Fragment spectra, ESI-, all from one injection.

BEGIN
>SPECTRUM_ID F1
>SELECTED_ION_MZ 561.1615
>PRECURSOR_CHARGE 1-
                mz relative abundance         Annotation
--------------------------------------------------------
           59.0138                100          C2H3O2-
           61.9883                  7
           71.0138                 18          C3H3O2-
           72.9932                  5           C2HO3-
           73.0295                  7          C3H5O2-
           85.0294                  7          C4H5O2-
           87.0087                 26          C3H3O3-
           89.0245                 11          C3H5O3-
           99.0087                  7          C4H3O3-
          101.0245                 12          C4H5O3-
          103.0038                 11          C3H3O4-
          109.0297                  6          C6H5O2-
          112.0404                  7
          112.9881                 19           C4HO4-
          113.0245                  9          C5H5O3-
          127.0035                  5          C5H3O4-
          130.9988                  7          C4H3O5-
          133.0296                  5          C8H5O2-
          134.0376                  5
          135.0453                 74          C8H7O2-
          149.0092                 28          C4H5O6-
          161.0246                 19          C9H5O3-
          161.0450                  5          C6H9O5-
          163.0401                  9          C9H7O3-
          179.0349                 53          C9H7O4-
          191.0349                  6         C10H7O4-
          219.0297                 20         C11H7O5-
          223.1339                 33        C13H19O3-
          265.1439                 10
          266.1481                  7
          267.1239                 44        C14H19O5-
          267.1509                  5
          293.0300                 25
          399.1294                 28
          501.3071                 11
          519.3177                  5
END
The ion is C27H29O13-. Energy setting: 27.5.

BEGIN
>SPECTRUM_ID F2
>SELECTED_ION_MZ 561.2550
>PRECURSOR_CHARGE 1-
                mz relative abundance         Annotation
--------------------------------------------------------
           59.0138                100          C2H3O2-
           71.0138                 35          C3H3O2-
           73.0295                 19          C3H5O2-
           83.0139                  5          C4H3O2-
           85.0296                 14          C4H5O2-
           87.0089                  4
           89.0245                 21          C3H5O3-
           99.0088                 28          C4H3O3-
          101.0244                 18          C4H5O3-
          113.0245                 22          C5H5O3-
          119.0348                  3
          123.0816                 11          C8H11O-
          125.0247                  4          C6H5O3-
          131.0353                  5          C5H7O4-
          137.0975                  4
          143.0353                  4          C6H7O4-
          149.0455                 13          C5H9O5-
          161.0454                 11          C6H9O5-
          163.1129                 12         C11H15O-
          189.1286                 13         C13H17O-
          191.0560                 10         C7H11O6-
          203.0560                  5         C8H11O6-
          207.1390                 19        C13H19O2-
          225.1496                  4        C13H21O3-
          387.2015                  4
          429.2142                  4
          501.2335                 10
          519.2446                 41 C24H39O12- (loss of C2H2O)
          520.2474                  4
          561.2552                 63        precursor
END
Likely formula C26H42O13 ([M-H]-, ion C26H41O13-). Energy setting: 27.5.

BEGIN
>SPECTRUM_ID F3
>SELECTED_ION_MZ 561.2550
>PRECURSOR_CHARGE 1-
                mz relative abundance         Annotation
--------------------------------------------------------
           57.0344                  5           C3H5O-
           59.0138                100          C2H3O2-
           61.9883                  5
           71.0138                 45          C3H3O2-
           72.9929                  7           C2HO3-
           73.0294                 17          C3H5O2-
           83.0137                  6          C4H3O2-
           85.0295                 10          C4H5O2-
           87.0086                 11          C3H3O3-
           89.0245                 66          C3H5O3-
           96.9601                 68
           99.0088                 24          C4H3O3-
          101.0244                 35          C4H5O3-
          112.9880                  5           C4HO4-
          113.0246                 19          C5H5O3-
          119.0351                  7          C4H7O4-
          119.0501                  5           C8H7O-
          131.0349                 11          C5H7O4-
          135.0454                  7          C8H7O2-
          149.0091                 12          C4H5O6-
          149.0456                 41          C5H9O5-
          161.0455                  7          C6H9O5-
          163.0400                  5          C9H7O3-
          179.0351                  5          C9H7O4-
          191.0560                 11         C7H11O6-
          223.1337                 18        C13H19O3-
          225.1497                 10        C13H21O3-
          249.1129                  4
          267.1241                 15        C14H19O5-
          369.1919                  9        C19H29O7-
          387.2020                 13
          429.1671                 15
          429.2201                  5
          501.2365                  8 C24H37O11- (loss of C2H4O2)
          519.2444                 32
          561.2553                 40        precursor
END
Likely formula C26H42O13 ([M-H]-, ion C26H41O13-). Energy setting: 27.5.

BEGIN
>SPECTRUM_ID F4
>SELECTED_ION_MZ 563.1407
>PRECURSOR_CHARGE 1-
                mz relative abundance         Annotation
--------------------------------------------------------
           59.0138                 13          C2H3O2-
           61.9883                  4
           71.0139                 10          C3H3O2-
           89.0244                  9          C3H5O3-
           99.0088                  3
          101.0245                  5          C4H5O3-
          119.0503                 10           C8H7O-
          123.0453                 29          C7H7O2-
          135.0452                 21          C8H7O2-
          147.0452                  8          C9H7O2-
          149.0455                  7          C5H9O5-
          149.0607                  5          C9H9O2-
          160.0527                  4
          163.0401                  6          C9H7O3-
          165.0556                  4          C9H9O3-
          174.0324                  4
          175.0400                100         C10H7O3-
          176.0433                  5
          177.0193                 10          C9H5O4-
          179.0352                 16          C9H7O4-
          195.0296                  5          C9H7O5-
          219.0298                 34         C11H7O5-
          237.0403                 82         C11H9O6-
          238.0438                  3
          329.1398                 16        C19H21O5-
          341.0875                  7
          563.1426                  3        precursor
END
Likely formula C26H28O14 ([M-H]-, ion C26H27O14-). Energy setting: 27.5.

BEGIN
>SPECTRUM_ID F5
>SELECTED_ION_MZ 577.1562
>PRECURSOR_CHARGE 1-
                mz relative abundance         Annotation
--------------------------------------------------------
           59.0138                 10          C2H3O2-
           71.0138                  5          C3H3O2-
          107.0504                  5           C7H7O-
          117.0347                  4           C8H5O-
          121.0295                  4
          133.0659                  5           C9H9O-
          134.0374                 25         C8H6O2-•
          135.0453                 29          C8H7O2-
          137.0246                  5          C7H5O3-
          149.0608                 14          C9H9O2-
          159.0453                  3
          177.0558                  9         C10H9O3-
          178.0272                 20         C9H6O4-•
          179.0349                 41          C9H7O4-
          193.0505                100         C10H9O4-
          194.0535                  4
          203.0353                  7         C11H7O4-
          341.0875                  5
          355.1031                 17
          445.1131                 15
END
Likely formula C27H30O14 ([M-H]-, ion C27H29O14-). Energy setting: 27.5.

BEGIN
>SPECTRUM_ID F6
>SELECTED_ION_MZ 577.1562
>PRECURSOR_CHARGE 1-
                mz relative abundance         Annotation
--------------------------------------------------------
           59.0138                 14          C2H3O2-
           71.0138                  9          C3H3O2-
           89.0245                  5          C3H5O3-
          101.0245                  4          C4H5O3-
          113.0245                  4          C5H5O3-
          184.0530                  3
          193.0506                  5         C10H9O4-
          211.0400                  8         C13H7O3-
          239.0349                  5
          240.0424                  4
          268.0376                 83        C15H8O5-•
          269.0408                  5
          283.0611                100        C16H11O5-
          284.0643                  7
          517.2649                  4
END
Likely formula C27H30O14 ([M-H]-, ion C27H29O14-). Class: Isoflavonoids. Energy setting: 27.5.

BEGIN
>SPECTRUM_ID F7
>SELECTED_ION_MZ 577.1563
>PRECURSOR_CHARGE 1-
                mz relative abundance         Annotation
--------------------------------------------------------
           59.0138                 14          C2H3O2-
           61.9883                 11
           71.0139                  4          C3H3O2-
          109.0295                 20          C6H5O2-
          123.0452                  8          C7H7O2-
          135.0452                  3
          239.0347                  4
          260.0686                  3
          267.0298                  6
          268.0375                 51        C15H8O5-•
          269.0410                  3
          275.0924                 18        C15H15O5-
          283.0611                100        C16H11O5-
          284.0645                  6
          373.1651                  7
          479.1568                  6 C23H27O11- (loss of C4H2O3)
END
The ion is C27H29O14-. Class: Isoflavonoids. Energy setting: 27.5.

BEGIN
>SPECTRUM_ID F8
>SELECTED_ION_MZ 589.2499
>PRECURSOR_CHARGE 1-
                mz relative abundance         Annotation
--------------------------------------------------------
           59.0138                100          C2H3O2-
           61.9883                  4
           71.0138                 41          C3H3O2-
           72.9931                  3
           73.0295                 48          C3H5O2-
           83.0139                 13          C4H3O2-
           85.0296                  5          C4H5O2-
           87.0087                  8          C3H3O3-
           89.0244                 10          C3H5O3-
           95.0137                  4
          101.0244                 49          C4H5O3-
          109.0297                  3
          112.9879                  3
          113.0245                 21          C5H5O3-
          119.0351                  7          C4H7O4-
          131.0350                  5          C5H7O4-
          135.0452                  7          C8H7O2-
          143.0350                  6          C6H7O4-
          149.0092                  8          C4H5O6-
          149.0456                  9          C5H9O5-
          152.0108                  7
          161.0456                 20          C6H9O5-
          179.0354                  3
          221.0666                 11         C8H13O7-
          233.1548                 11        C15H21O2-
          287.1651                  3
          455.2278                  5
          457.1482                  6
END
The ion is C27H41O14-. Energy setting: 27.5.

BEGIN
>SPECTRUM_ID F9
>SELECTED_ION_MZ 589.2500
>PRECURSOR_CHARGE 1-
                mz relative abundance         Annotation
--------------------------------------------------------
           57.0345                  8           C3H5O-
           59.0138                100          C2H3O2-
           61.9884                 11
           71.0139                 44          C3H3O2-
           72.9932                  8           C2HO3-
           73.0294                 28          C3H5O2-
           83.0141                  8          C4H3O2-
           85.0297                 12          C4H5O2-
           87.0087                 23          C3H3O3-
           89.0245                 31          C3H5O3-
           99.0088                 57          C4H3O3-
          101.0244                 28          C4H5O3-
          103.0038                  8          C3H3O4-
          112.9883                 10           C4HO4-
          113.0244                 19          C5H5O3-
          119.0502                 11           C8H7O-
          125.0247                  8          C6H5O3-
          131.0350                 10          C5H7O4-
          135.0455                 14          C8H7O2-
          145.0294                  9          C9H5O2-
          149.0093                 32          C4H5O6-
          149.0456                 33          C5H9O5-
          161.0459                 12          C6H9O5-
          163.0405                 11          C9H7O3-
          179.0346                  8          C9H7O4-
          191.0562                 27         C7H11O6-
          203.0558                 12         C8H11O6-
          253.0865                 10
          268.0380                 16        C15H8O5-•
          283.0612                 20        C16H11O5-
          319.1039                  7        C13H19O9-
          439.1397                  6
          457.1505                 25        C24H25O9-
          457.2085                  8       C22H33O10-
          529.2646                 10
          545.2635                 13
END
The ion is C27H41O14-. Energy setting: 27.5.

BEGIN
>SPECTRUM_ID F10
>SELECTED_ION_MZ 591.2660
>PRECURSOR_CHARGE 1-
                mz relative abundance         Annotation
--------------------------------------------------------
           59.0138                100          C2H3O2-
           71.0138                 34          C3H3O2-
           73.0295                  7          C3H5O2-
           85.0295                 10          C4H5O2-
           89.0245                 22          C3H5O3-
          101.0245                 18          C4H5O3-
          113.0245                 20          C5H5O3-
          119.0351                  9          C4H7O4-
          143.0350                  3
          149.0092                  5          C4H5O6-
          161.0456                  9          C6H9O5-
          179.0561                  6         C6H11O6-
          327.0872                  5
          531.2445                 20
          549.2551                  8
END
The ion is C27H43O14-. Energy setting: 27.5.

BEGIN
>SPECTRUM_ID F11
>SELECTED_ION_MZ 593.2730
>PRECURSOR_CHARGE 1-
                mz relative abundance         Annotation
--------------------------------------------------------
           78.9590                 66             O3P-
           96.9696                 12           H2O4P-
          152.9958                100         C3H6O5P-
          223.0010                 11         C6H8O7P-
          241.0119                 26        C6H10O8P-
          277.2171                 47        C18H29O2-
          278.2205                  3
          315.0488                 17       C9H16O10P-
          593.2729                 89        precursor
END
Fragments are those of a lysophosphatidylinositol. Mass fits LPI 18:3, C27H47O12P, as [M-H]-. Double-bond position and branching are not determined. Energy setting: 27.5.

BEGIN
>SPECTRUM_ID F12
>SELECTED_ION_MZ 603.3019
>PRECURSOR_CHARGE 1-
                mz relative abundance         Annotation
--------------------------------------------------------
           50.9217                  7
           57.0344                  7           C3H5O-
           58.0056                  6
           59.0138                100          C2H3O2-
           61.9883                 17
           71.0137                 19          C3H3O2-
           78.9591                  7
           85.0297                 11          C4H5O2-
           87.0086                 14          C3H3O3-
           89.0246                 12          C3H5O3-
           96.9599                  7
           97.0659                 10           C6H9O-
          101.0245                 16          C4H5O3-
          112.9881                 12           C4HO4-
          113.0243                 18          C5H5O3-
          119.0503                  7           C8H7O-
          125.0241                  9          C6H5O3-
          134.0374                  9
          135.0455                 33          C8H7O2-
          151.1131                 10         C10H15O-
          161.0450                  7          C6H9O5-
          165.1281                 13         C11H17O-
          179.0347                 10          C9H7O4-
          181.1233                  9        C11H17O2-
          209.1187                 52        C12H17O3-
          227.1291                 10        C12H19O4-
          245.1913                 16         C17H25O-
          253.0936                 24         C9H17O8-
          263.2015                 17        C17H27O2-
          289.1809                 24        C18H25O3-
          293.2119                  8
          307.1918                 80        C18H27O4-
          339.1598                 24
          445.2068                 18
          460.1924                  7
          543.2773                 11
END
The ion is C29H47O13-. Energy setting: 27.5.

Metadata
Study organism: Pterocarpus macrocarpus
MS platform: Q Exactive
Project: Reference metabolome of Pterocarpus macrocarpus, several tissues, redundant spectra removed
